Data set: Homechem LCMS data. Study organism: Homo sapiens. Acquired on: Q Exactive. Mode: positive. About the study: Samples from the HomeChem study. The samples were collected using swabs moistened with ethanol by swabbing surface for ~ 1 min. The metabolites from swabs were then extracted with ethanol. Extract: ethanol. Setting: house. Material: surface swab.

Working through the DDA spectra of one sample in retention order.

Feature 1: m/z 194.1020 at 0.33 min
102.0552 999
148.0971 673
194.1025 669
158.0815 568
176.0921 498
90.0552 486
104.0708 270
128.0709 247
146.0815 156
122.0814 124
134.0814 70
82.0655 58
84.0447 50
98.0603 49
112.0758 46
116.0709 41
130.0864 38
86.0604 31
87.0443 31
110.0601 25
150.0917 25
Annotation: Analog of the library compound (O=C(O)C(CO)NCC(O)C(O)CO); mass difference -15.9949, -O. Ion C7H16NO5+, neutral C7H15NO5. The scaffold is a hypothesis.
Peak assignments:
m/z 86.0604 C4H8NO+
m/z 87.0443 C4H7O2+
m/z 90.0552 C3H8NO2+
m/z 102.0552 C4H8NO2+ loss of C3H8O3
m/z 104.0708 C4H10NO2+ loss of C3H6O3
m/z 110.0601 C6H8NO+ loss of CH8O4
m/z 112.0758 C6H10NO+ loss of CH6O4
m/z 116.0709 C5H10NO2+ loss of C2H6O3
m/z 128.0709 C6H10NO2+ loss of CH6O3
m/z 130.0864 C6H12NO2+ loss of CH2O2 + H2O
m/z 146.0815 C6H12NO3+ loss of CH4O2
m/z 148.0971 C6H14NO3+ loss of CH2O2
m/z 158.0815 C7H12NO3+ loss of 2 H2O
m/z 176.0921 C7H14NO4+ loss of H2O
m/z 194.1025 C7H16NO5+ (precursor)

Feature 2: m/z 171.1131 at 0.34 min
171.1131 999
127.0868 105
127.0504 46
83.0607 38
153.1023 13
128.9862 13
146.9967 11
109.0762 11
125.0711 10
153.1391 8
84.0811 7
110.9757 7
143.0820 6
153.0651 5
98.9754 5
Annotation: Ion formula C8H15N2O2+; adduct and structure open. Likely class: Azoles. Estimated probability 1.00.
Possible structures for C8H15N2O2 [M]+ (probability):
2-[3-(2-hydroxyethyl)-2-methylimidazol-3-ium-1-yl]ethanol, Cc1n(CCO)cc[n+]1CCO, p=0.19
2-[3-(2-hydroxyethyl)-5-methylimidazol-3-ium-1-yl]ethanol, Cc1c[n+](CCO)cn1CCO, p=0.03
none of these, p=0.78
Peak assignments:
m/z 83.0607 C4H7N2+ loss of C4H8O2
m/z 84.0811 C5H10N+ loss of C3H5NO2
m/z 109.0762 C6H9N2+ loss of C2H6O2
m/z 125.0711 C6H9N2O+ loss of C2H6O
m/z 127.0504 C5H7N2O2+ loss of C3H8
m/z 127.0868 C6H11N2O+ loss of C2H4O
m/z 143.0820 C6H11N2O2+ loss of C2H4
m/z 153.1023 C8H13N2O+ loss of H2O
m/z 171.1131 C8H15N2O2+ (precursor)

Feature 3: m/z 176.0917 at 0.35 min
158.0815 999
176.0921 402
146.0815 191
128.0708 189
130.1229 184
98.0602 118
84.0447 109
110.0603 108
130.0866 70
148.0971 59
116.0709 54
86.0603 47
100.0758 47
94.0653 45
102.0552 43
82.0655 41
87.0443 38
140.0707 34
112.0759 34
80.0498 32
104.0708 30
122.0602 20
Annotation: Best ion formula, uncertain: C7H14NO4+. Estimated probability 0.88.
Peak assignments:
m/z 82.0655 C5H8N+ loss of C2H6O4
m/z 84.0447 C4H6NO+ loss of C3H8O3
m/z 86.0603 C4H8NO+ loss of C3H6O3
m/z 94.0653 C6H8N+ loss of CH6O4
m/z 98.0602 C5H8NO+ loss of C2H6O3
m/z 100.0758 C5H10NO+ loss of C2H4O3
m/z 102.0552 C4H8NO2+ loss of C3H6O2
m/z 110.0603 C6H8NO+ loss of CH6O3
m/z 116.0709 C5H10NO2+ loss of C2H4O2
m/z 128.0708 C6H10NO2+ loss of CH4O2
m/z 130.0866 C6H12NO2+ loss of CH2O2
m/z 146.0815 C6H12NO3+ loss of CH2O
m/z 148.0971 C6H14NO3+ loss of CO
m/z 158.0815 C7H12NO3+ loss of H2O
m/z 176.0921 C7H14NO4+ (precursor)

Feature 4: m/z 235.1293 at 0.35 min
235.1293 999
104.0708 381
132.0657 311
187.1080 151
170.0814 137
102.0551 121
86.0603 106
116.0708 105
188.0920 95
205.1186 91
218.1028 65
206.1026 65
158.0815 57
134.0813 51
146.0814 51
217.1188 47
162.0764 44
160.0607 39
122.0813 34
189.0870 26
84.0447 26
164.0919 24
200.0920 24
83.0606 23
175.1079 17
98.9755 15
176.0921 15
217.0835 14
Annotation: Ion formula C9H19N2O5+; adduct and structure open. Estimated probability 0.99.
Peak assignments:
m/z 83.0606 C4H7N2+
m/z 84.0447 C4H6NO+
m/z 86.0603 C4H8NO+
m/z 102.0551 C4H8NO2+
m/z 104.0708 C4H10NO2+
m/z 116.0708 C5H10NO2+
m/z 122.0813 C4H12NO3+
m/z 132.0657 C5H10NO3+
m/z 134.0813 C5H12NO3+
m/z 146.0814 C6H12NO3+ loss of C3H7NO2
m/z 158.0815 C7H12NO3+ loss of C2H7NO2
m/z 160.0607 C6H10NO4+ loss of C3H9NO
m/z 162.0764 C6H12NO4+ loss of C3H7NO
m/z 164.0919 C6H14NO4+ loss of C3H5NO
m/z 170.0814 C8H12NO3+ loss of CH7NO2
m/z 175.1079 C7H15N2O3+ loss of C2H4O2
m/z 187.1080 C8H15N2O3+ loss of CH4O2
m/z 188.0920 C8H14NO4+ loss of CH5NO
m/z 189.0870 C7H13N2O4+ loss of C2H6O
m/z 200.0920 C9H14NO4+ loss of H2O + NH3
m/z 205.1186 C8H17N2O4+ loss of CH2O
m/z 206.1026 C8H16NO5+ loss of CH3N
m/z 217.1188 C9H17N2O4+ loss of H2O
m/z 218.1028 C9H16NO5+ loss of NH3
m/z 235.1293 C9H19N2O5+ (precursor)

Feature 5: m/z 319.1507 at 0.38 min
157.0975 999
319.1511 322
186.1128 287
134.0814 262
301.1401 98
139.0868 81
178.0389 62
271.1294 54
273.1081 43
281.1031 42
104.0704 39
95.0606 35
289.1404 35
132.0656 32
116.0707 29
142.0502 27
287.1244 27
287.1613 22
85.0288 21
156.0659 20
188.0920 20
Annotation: C13H23N2O7+; most likely C13H22N2O7 as [M+H]+. No structure assigned. Estimated probability 0.84.
Peak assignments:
m/z 134.0814 C5H12NO3+
m/z 139.0868 C7H11N2O+
m/z 157.0975 C7H13N2O2+
m/z 186.1128 C9H16NO3+
m/z 271.1294 C12H19N2O5+ loss of CH4O2
m/z 273.1081 C11H17N2O6+ loss of C2H6O
m/z 301.1401 C13H21N2O6+ loss of H2O
m/z 319.1511 C13H23N2O7+ (precursor)

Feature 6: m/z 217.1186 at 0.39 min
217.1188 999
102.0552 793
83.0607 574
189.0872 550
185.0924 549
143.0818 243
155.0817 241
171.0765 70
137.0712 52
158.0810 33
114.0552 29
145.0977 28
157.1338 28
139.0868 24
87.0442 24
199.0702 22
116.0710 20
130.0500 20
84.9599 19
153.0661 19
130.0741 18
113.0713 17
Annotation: Ion formula C9H17N2O4+; adduct and structure open. This ion alone may not settle the call. Estimated probability 0.97.
Peak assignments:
m/z 83.0607 C4H7N2+
m/z 102.0552 C4H8NO2+
m/z 137.0712 C7H9N2O+ loss of C2H8O3
m/z 143.0818 C6H11N2O2+ loss of C3H6O2
m/z 155.0817 C7H11N2O2+ loss of C2H6O2
m/z 158.0810 C7H12NO3+ loss of C2H5NO
m/z 171.0765 C7H11N2O3+ loss of C2H6O
m/z 185.0924 C8H13N2O3+ loss of CH4O
m/z 189.0872 C7H13N2O4+ loss of C2H4
m/z 217.1188 C9H17N2O4+ (precursor)

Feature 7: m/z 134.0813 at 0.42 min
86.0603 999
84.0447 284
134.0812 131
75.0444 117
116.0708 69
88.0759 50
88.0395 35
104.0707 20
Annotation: Ion formula C5H12NO3+; adduct and structure open. Estimated probability 1.00.
Peak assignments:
m/z 75.0444 C3H7O2+ loss of C2H5NO
m/z 84.0447 C4H6NO+ loss of CH6O2
m/z 86.0603 C4H8NO+ loss of CH4O2
m/z 88.0759 C4H10NO+ loss of CH2O2
m/z 116.0708 C5H10NO2+ loss of H2O
m/z 134.0812 C5H12NO3+ (precursor)

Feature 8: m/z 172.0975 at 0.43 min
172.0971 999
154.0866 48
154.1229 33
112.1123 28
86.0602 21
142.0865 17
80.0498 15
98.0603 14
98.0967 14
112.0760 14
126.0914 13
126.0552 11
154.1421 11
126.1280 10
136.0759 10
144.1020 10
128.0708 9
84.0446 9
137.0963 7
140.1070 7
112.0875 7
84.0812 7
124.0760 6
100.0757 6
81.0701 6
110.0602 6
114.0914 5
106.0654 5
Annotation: Ion formula C8H14NO3+; adduct and structure open. Estimated probability 0.96.
Peak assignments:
m/z 80.0498 C5H6N+ loss of C3H8O3
m/z 81.0701 C6H9+ loss of C2H5NO3
m/z 84.0446 C4H6NO+ loss of C4H8O2
m/z 84.0812 C5H10N+ loss of C3H4O3
m/z 86.0602 C4H8NO+ loss of C4H6O2
m/z 98.0603 C5H8NO+ loss of C3H6O2
m/z 98.0967 C6H12N+ loss of C2H2O3
m/z 100.0757 C5H10NO+ loss of C3H4O2
m/z 106.0654 C7H8N+ loss of CH6O3
m/z 110.0602 C6H8NO+ loss of C2H6O2
m/z 112.0760 C6H10NO+ loss of C2H4O2
m/z 114.0914 C6H12NO+ loss of C2H2O2
m/z 124.0760 C7H10NO+ loss of CH4O2
m/z 126.0552 C6H8NO2+ loss of C2H6O
m/z 126.0914 C7H12NO+ loss of CH2O2
m/z 128.0708 C6H10NO2+ loss of C2H4O
m/z 136.0759 C8H10NO+ loss of 2 H2O
m/z 142.0865 C7H12NO2+ loss of CH2O
m/z 144.1020 C7H14NO2+ loss of CO
m/z 154.0866 C8H12NO2+ loss of H2O
m/z 172.0971 C8H14NO3+ (precursor)

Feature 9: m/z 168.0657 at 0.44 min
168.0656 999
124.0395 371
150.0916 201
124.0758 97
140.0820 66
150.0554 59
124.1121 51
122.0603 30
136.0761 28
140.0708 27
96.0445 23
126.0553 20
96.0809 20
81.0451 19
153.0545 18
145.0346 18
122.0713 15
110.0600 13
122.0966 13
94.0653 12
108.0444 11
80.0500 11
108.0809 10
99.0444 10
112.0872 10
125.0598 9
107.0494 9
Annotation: Ion formula C8H10NO3+; adduct and structure open. May be an in-source fragment. Estimated probability 0.99.
Peak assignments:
m/z 96.0445 C5H6NO+ loss of C3H4O2
m/z 96.0809 C6H10N+ loss of C2O3
m/z 122.0603 C7H8NO+ loss of CH2O2
m/z 124.0395 C6H6NO2+ loss of C2H4O
m/z 124.0758 C7H10NO+ loss of CO2
m/z 126.0553 C6H8NO2+ loss of C2H2O
m/z 140.0708 C7H10NO2+ loss of CO
m/z 150.0554 C8H8NO2+ loss of H2O
m/z 168.0656 C8H10NO3+ (precursor)

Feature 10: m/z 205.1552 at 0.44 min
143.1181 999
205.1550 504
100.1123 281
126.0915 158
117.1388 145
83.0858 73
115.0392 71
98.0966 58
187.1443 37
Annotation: Ion formula C9H21N2O3+; adduct and structure open. Likely class: Carboxylic acids and derivatives. Estimated probability 1.00.
Peak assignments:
m/z 83.0858 C6H11+
m/z 98.0966 C6H12N+
m/z 100.1123 C6H14N+
m/z 117.1388 C6H17N2+ loss of C3H4O3
m/z 126.0915 C7H12NO+ loss of C2H9NO2
m/z 143.1181 C7H15N2O+ loss of C2H6O2
m/z 205.1550 C9H21N2O3+ (precursor)

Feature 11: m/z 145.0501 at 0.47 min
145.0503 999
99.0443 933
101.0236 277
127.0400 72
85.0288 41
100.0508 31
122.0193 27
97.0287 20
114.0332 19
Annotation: Ion formula C6H9O4+; adduct and structure open. Estimated probability 1.00.
Peak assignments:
m/z 85.0288 C4H5O2+ loss of C2H4O2
m/z 99.0443 C5H7O2+ loss of CH2O2
m/z 101.0236 C4H5O3+ loss of C2H4O
m/z 127.0400 C6H7O3+ loss of H2O
m/z 145.0503 C6H9O4+ (precursor)

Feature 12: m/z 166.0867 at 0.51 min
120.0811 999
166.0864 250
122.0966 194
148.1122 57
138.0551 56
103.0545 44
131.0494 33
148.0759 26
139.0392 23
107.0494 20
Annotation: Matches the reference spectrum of Phenylalanine. Formula C9H11NO2, ion [M+H]+, structure NC(Cc1ccccc1)C(=O)O. (Organic acids and derivatives / Carboxylic acids and derivatives).
Peak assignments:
m/z 103.0545 C8H7+ loss of CH5NO2
m/z 107.0494 C7H7O+ loss of C2H5NO
m/z 120.0811 C8H10N+ loss of CH2O2
m/z 131.0494 C9H7O+ loss of H2O + NH3
m/z 166.0864 C9H12NO2+ (precursor)

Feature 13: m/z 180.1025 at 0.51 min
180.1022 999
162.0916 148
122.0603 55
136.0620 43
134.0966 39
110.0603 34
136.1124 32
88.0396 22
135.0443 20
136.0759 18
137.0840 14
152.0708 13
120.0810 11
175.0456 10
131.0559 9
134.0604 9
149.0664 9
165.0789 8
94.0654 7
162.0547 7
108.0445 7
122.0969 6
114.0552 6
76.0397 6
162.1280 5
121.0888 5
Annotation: Ion formula C10H14NO2+; adduct and structure open. Estimated probability 1.00.
Peak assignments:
m/z 88.0396 C3H6NO2+ loss of C7H8
m/z 94.0654 C6H8N+ loss of C4H6O2
m/z 108.0445 C6H6NO+ loss of C4H8O
m/z 110.0603 C6H8NO+ loss of C4H6O
m/z 120.0810 C8H10N+ loss of C2H4O2
m/z 122.0603 C7H8NO+ loss of C3H6O
m/z 122.0969 C8H12N+ loss of C2H2O2
m/z 134.0604 C8H8NO+ loss of C2H6O
m/z 134.0966 C9H12N+ loss of CH2O2
m/z 135.0443 C8H7O2+ loss of C2H7N
m/z 136.0759 C8H10NO+ loss of C2H4O
m/z 136.1124 C9H14N+ loss of CO2
m/z 152.0708 C8H10NO2+ loss of C2H4
m/z 162.0916 C10H12NO+ loss of H2O
m/z 180.1022 C10H14NO2+ (precursor)

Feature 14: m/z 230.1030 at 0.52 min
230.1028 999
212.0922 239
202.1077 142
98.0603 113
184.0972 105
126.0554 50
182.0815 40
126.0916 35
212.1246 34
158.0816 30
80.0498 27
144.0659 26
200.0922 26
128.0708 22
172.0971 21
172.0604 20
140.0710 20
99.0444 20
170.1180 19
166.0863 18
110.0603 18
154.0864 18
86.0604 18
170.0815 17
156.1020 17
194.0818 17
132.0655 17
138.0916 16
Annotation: Ion formula C10H16NO5+; adduct and structure open. Estimated probability 0.95.
Peak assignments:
m/z 80.0498 C5H6N+
m/z 86.0604 C4H8NO+
m/z 98.0603 C5H8NO+
m/z 99.0444 C5H7O2+
m/z 110.0603 C6H8NO+
m/z 126.0554 C6H8NO2+
m/z 126.0916 C7H12NO+
m/z 128.0708 C6H10NO2+
m/z 132.0655 C5H10NO3+ loss of C5H6O2
m/z 138.0916 C8H12NO+ loss of C2H4O4
m/z 140.0710 C7H10NO2+ loss of C3H6O3
m/z 144.0659 C6H10NO3+ loss of C4H6O2
m/z 154.0864 C8H12NO2+ loss of C2H4O3
m/z 156.1020 C8H14NO2+ loss of C2H2O3
m/z 158.0816 C7H12NO3+ loss of C3H4O2
m/z 166.0863 C9H12NO2+ loss of CH2O2 + H2O
m/z 170.0815 C8H12NO3+ loss of C2H4O2
m/z 172.0604 C7H10NO4+ loss of C3H6O
m/z 172.0971 C8H14NO3+ loss of C2H2O2
m/z 182.0815 C9H12NO3+ loss of CH4O2
m/z 184.0972 C9H14NO3+ loss of CH2O2
m/z 194.0818 C10H12NO3+ loss of 2 H2O
m/z 200.0922 C9H14NO4+ loss of CH2O
m/z 202.1077 C9H16NO4+ loss of CO
m/z 212.0922 C10H14NO4+ loss of H2O
m/z 230.1028 C10H16NO5+ (precursor)

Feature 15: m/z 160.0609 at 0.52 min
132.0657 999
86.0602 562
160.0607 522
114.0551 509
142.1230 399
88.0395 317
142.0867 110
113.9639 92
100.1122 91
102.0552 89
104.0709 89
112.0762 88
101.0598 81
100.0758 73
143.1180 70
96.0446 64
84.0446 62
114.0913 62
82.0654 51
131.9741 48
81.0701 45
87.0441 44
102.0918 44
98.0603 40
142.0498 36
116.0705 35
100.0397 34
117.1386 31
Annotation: Ion formula C6H10NO4+; adduct and structure open. Estimated probability 0.99.
Peak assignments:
m/z 82.0654 C5H8N+ loss of CH2O4
m/z 84.0446 C4H6NO+ loss of C2H4O3
m/z 86.0602 C4H8NO+ loss of C2H2O3
m/z 87.0441 C4H7O2+ loss of C2H3NO2
m/z 88.0395 C3H6NO2+ loss of C3H4O2
m/z 96.0446 C5H6NO+ loss of CH2O2 + H2O
m/z 98.0603 C5H8NO+ loss of CH2O3
m/z 101.0598 C5H9O2+ loss of CHNO2
m/z 102.0552 C4H8NO2+ loss of C2H2O2
m/z 104.0709 C4H10NO2+ loss of C2O2
m/z 114.0551 C5H8NO2+ loss of CH2O2
m/z 132.0657 C5H10NO3+ loss of CO
m/z 160.0607 C6H10NO4+ (precursor)

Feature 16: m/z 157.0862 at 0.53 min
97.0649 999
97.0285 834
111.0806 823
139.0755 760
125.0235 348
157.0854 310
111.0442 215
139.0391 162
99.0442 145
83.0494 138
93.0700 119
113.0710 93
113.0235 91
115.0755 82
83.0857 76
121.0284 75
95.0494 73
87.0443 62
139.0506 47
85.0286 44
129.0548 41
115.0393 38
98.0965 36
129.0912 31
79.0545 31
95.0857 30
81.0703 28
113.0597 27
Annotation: Ion formula C8H13O3+; adduct and structure open. Estimated probability 1.00.
Peak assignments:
m/z 83.0494 C5H7O+ loss of C3H6O2
m/z 83.0857 C6H11+ loss of C2H2O3
m/z 85.0286 C4H5O2+ loss of C4H8O
m/z 87.0443 C4H7O2+ loss of C4H6O
m/z 93.0700 C7H9+ loss of CH2O2 + H2O
m/z 95.0494 C6H7O+ loss of C2H6O2
m/z 97.0285 C5H5O2+ loss of C3H8O
m/z 97.0649 C6H9O+ loss of C2H4O2
m/z 99.0442 C5H7O2+ loss of C3H6O
m/z 111.0442 C6H7O2+ loss of C2H6O
m/z 111.0806 C7H11O+ loss of CH2O2
m/z 113.0235 C5H5O3+ loss of C3H8
m/z 115.0755 C6H11O2+ loss of C2H2O
m/z 129.0548 C6H9O3+ loss of C2H4
m/z 139.0755 C8H11O2+ loss of H2O
m/z 157.0854 C8H13O3+ (precursor)

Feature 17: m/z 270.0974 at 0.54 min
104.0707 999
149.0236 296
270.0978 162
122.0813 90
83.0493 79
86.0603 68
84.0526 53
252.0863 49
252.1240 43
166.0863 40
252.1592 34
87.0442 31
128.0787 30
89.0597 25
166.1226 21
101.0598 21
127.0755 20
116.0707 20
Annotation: C12H16NO6+; most likely C12H15NO6 as [M+H]+. No structure assigned. Likely class: Benzene and substituted derivatives. Estimated probability 0.97.
Peak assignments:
m/z 83.0493 C5H7O+
m/z 86.0603 C4H8NO+
m/z 104.0707 C4H10NO2+
m/z 122.0813 C4H12NO3+
m/z 149.0236 C8H5O3+
m/z 252.0863 C12H14NO5+ loss of H2O
m/z 270.0978 C12H16NO6+ (precursor)

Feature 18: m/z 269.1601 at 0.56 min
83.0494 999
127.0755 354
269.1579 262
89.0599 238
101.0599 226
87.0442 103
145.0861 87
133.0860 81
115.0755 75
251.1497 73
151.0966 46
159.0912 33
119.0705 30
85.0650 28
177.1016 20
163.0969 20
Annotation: C11H25O7+; most likely C11H24O7 as [M+H]+. No structure assigned. Likely class: Organooxygen compounds. Estimated probability 1.00.
Possible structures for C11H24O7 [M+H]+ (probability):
OCCOCCOCCOCC(CO)(CO)CO, p=0.14
OCCOCC(CO)(COCCO)COCCO, p=0.03
OCCOCCC(O)C(O)(CO)CCOCCO, p=0.03
none of these, p=0.80
Peak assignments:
m/z 83.0494 C5H7O+
m/z 87.0442 C4H7O2+
m/z 89.0599 C4H9O2+
m/z 101.0599 C5H9O2+
m/z 115.0755 C6H11O2+
m/z 127.0755 C7H11O2+
m/z 133.0860 C6H13O3+
m/z 145.0861 C7H13O3+
m/z 151.0966 C6H15O4+
m/z 251.1497 C11H23O6+ loss of H2O
m/z 269.1579 C11H25O7+ (precursor)

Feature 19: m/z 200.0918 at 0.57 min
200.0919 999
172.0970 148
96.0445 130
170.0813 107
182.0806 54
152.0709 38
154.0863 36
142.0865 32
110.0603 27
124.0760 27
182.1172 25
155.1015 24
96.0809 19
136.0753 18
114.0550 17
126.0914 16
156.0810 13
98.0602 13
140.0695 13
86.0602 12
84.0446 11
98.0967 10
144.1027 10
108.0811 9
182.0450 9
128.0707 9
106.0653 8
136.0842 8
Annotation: Ion formula C9H14NO4+; adduct and structure open. Estimated probability 1.00.
Peak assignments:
m/z 84.0446 C4H6NO+
m/z 86.0602 C4H8NO+
m/z 96.0445 C5H6NO+
m/z 96.0809 C6H10N+
m/z 98.0602 C5H8NO+
m/z 98.0967 C6H12N+
m/z 106.0653 C7H8N+ loss of C2H6O4
m/z 108.0811 C7H10N+ loss of C2H4O4
m/z 110.0603 C6H8NO+ loss of C3H6O3
m/z 114.0550 C5H8NO2+ loss of C4H6O2
m/z 124.0760 C7H10NO+ loss of C2H4O3
m/z 126.0914 C7H12NO+ loss of C2H2O3
m/z 128.0707 C6H10NO2+ loss of C3H4O2
m/z 136.0753 C8H10NO+ loss of CH2O2 + H2O
m/z 142.0865 C7H12NO2+ loss of C2H2O2
m/z 144.1027 C7H14NO2+ loss of C2O2
m/z 152.0709 C8H10NO2+ loss of CH4O2
m/z 154.0863 C8H12NO2+ loss of CH2O2
m/z 170.0813 C8H12NO3+ loss of CH2O
m/z 172.0970 C8H14NO3+ loss of CO
m/z 182.0806 C9H12NO3+ loss of H2O
m/z 200.0919 C9H14NO4+ (precursor)

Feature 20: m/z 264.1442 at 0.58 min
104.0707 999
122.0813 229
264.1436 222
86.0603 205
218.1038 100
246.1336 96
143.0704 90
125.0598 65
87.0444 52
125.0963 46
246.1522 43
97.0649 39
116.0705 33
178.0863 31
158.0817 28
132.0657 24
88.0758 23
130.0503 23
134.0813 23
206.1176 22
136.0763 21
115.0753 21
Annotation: Best ion formula, uncertain: C11H22NO6+. Estimated probability 0.69.
Peak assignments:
m/z 86.0603 C4H8NO+
m/z 87.0444 C4H7O2+
m/z 104.0707 C4H10NO2+
m/z 122.0813 C4H12NO3+
m/z 125.0598 C7H9O2+
m/z 125.0963 C8H13O+
m/z 143.0704 C7H11O3+
m/z 246.1336 C11H20NO5+ loss of H2O
m/z 264.1436 C11H22NO6+ (precursor)

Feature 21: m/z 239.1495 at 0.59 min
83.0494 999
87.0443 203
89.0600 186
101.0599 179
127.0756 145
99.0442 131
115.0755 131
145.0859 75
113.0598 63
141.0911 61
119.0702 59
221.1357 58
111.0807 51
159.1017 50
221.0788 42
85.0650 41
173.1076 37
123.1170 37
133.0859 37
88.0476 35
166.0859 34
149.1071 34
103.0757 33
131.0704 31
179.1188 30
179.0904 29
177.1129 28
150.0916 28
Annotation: No confident match or formula.

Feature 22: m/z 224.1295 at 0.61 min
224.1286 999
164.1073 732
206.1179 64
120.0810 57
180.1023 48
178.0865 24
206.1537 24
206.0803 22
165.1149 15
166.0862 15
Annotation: Ion formula C12H18NO3+; adduct and structure open. Estimated probability 0.91.
Peak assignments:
m/z 120.0810 C8H10N+
m/z 164.1073 C10H14NO+ loss of C2H4O2
m/z 180.1023 C10H14NO2+ loss of C2H4O
m/z 206.1179 C12H16NO2+ loss of H2O
m/z 224.1286 C12H18NO3+ (precursor)
